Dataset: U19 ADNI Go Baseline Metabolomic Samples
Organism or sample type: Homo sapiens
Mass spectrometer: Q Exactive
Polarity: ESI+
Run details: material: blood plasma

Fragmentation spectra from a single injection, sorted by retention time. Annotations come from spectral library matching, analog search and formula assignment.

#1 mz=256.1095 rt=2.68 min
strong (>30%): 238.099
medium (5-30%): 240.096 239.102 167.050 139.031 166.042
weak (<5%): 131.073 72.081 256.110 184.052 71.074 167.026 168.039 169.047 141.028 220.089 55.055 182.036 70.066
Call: C13H18ClNO2, [M+H]+: Radafaxine or an isomer (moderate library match). CC1NC(C)(C)COC1(O)c1cccc(Cl)c1 Alternative with the same formula: hydroxybupropion (CC(NC(C)(C)CO)C(=O)c1cccc(Cl)c1).
Fragment ions: 72.081 C4H10N+ (C9H9ClO2 lost); 139.031 C8H8Cl+ (C5H11NO2 lost); 166.042 C9H9ClN+ (C4H10O2 lost); 167.026 C9H8ClO+ (C4H11NO lost); 182.036 C9H9ClNO+ (C4H10O lost); 184.052 C9H11ClNO+ (C4H8O lost); 220.089 C13H15ClN+ (2 H2O lost); 238.099 C13H17ClNO+ (H2O lost); 256.110 C13H19ClNO2+ precursor

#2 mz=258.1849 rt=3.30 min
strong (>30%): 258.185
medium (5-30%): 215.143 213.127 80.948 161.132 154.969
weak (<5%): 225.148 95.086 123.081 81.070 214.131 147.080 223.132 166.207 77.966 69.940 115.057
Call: The ion is C17H24NO+.
Fragment ions: 81.070 C6H9+ (C11H15NO lost); 95.086 C7H11+ (C10H13NO lost); 123.081 C8H11O+ (C9H13N lost); 147.080 C10H11O+ (C7H13N lost); 161.132 C12H17+ (C5H7NO lost); 213.127 C15H17O+ (C2H7N lost); 215.143 C15H19O+ (C2H5N lost); 258.185 C17H24NO+ precursor

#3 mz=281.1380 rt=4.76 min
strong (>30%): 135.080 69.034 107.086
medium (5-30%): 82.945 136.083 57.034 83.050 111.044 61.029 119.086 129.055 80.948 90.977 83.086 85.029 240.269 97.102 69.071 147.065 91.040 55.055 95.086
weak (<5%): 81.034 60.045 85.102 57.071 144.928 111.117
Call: The ion is C15H21O5+.
Fragment ions: 55.055 C4H7+; 57.034 C3H5O+; 61.029 C2H5O2+; 69.034 C4H5O+; 69.071 C5H9+; 81.034 C5H5O+; 83.050 C5H7O+ (C10H14O4 lost); 83.086 C6H11+ (C9H10O5 lost); 85.029 C4H5O2+ (C11H16O3 lost); 85.102 C6H13+ (C9H8O5 lost); 91.040 C3H7O3+ (C12H14O2 lost); 95.086 C7H11+ (C8H10O5 lost); 97.102 C7H13+ (C8H8O5 lost); 107.086 C8H11+ (C7H10O5 lost); 111.044 C6H7O2+ (C9H14O3 lost); 119.086 C9H11+ (C6H10O5 lost); 129.055 C6H9O3+ (C9H12O2 lost); 135.080 C9H11O+ (C6H10O4 lost); 147.065 C6H11O4+ (C9H10O lost)
Structure candidates for C15H22O6 [M+H-H2O]+, most likely first: Cc1ccc(C2OC(CO)C(O)C(C(O)CO)O2)cc1C 27%; Cc1ccc(C2OCC(O)C(C(O)C(O)CO)O2)cc1C 9%; Cc1ccc(C2OCC(O)C(C(O)C(O)CO)O2)c(C)c1 7%; something else 57%

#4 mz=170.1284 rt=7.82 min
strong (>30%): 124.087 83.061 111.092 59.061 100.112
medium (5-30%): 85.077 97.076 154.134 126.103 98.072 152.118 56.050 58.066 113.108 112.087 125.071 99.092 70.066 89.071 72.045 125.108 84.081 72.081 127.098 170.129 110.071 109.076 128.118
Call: Ion formula probably C8H16N3O+.
Fragment ions: 56.050 C3H6N+ (C5H10N2O lost); 58.066 C3H8N+ (C5H8N2O lost); 59.061 C2H7N2+ (C6H9NO lost); 70.066 C4H8N+ (C4H8N2O lost); 72.045 C3H6NO+ (C5H10N2 lost); 72.081 C4H10N+ (C4H6N2O lost); 83.061 C4H7N2+ (C4H9NO lost); 84.081 C5H10N+ (C3H6N2O lost); 85.077 C4H9N2+ (C4H7NO lost); 89.071 C3H9N2O+ (C5H7N lost); 97.076 C5H9N2+ (C3H7NO lost); 98.072 C4H8N3+ (C4H8O lost); 99.092 C5H11N2+ (C3H5NO lost); 100.112 C6H14N+ (C2H2N2O lost); 109.076 C6H9N2+ (C2H7NO lost); 110.071 C5H8N3+ (C3H8O lost); 111.092 C6H11N2+ (C2H5NO lost); 112.087 C5H10N3+ (C3H6O lost); 113.108 C6H13N2+ (C2H3NO lost); 124.087 C6H10N3+ (C2H6O lost); 125.071 C6H9N2O+ (C2H7N lost); 125.108 C7H13N2+ (CH3NO lost); 126.103 C6H12N3+ (C2H4O lost); 128.118 C6H14N3+ (C2H2O lost); 152.118 C8H14N3+ (H2O lost); 170.129 C8H16N3O+ precursor
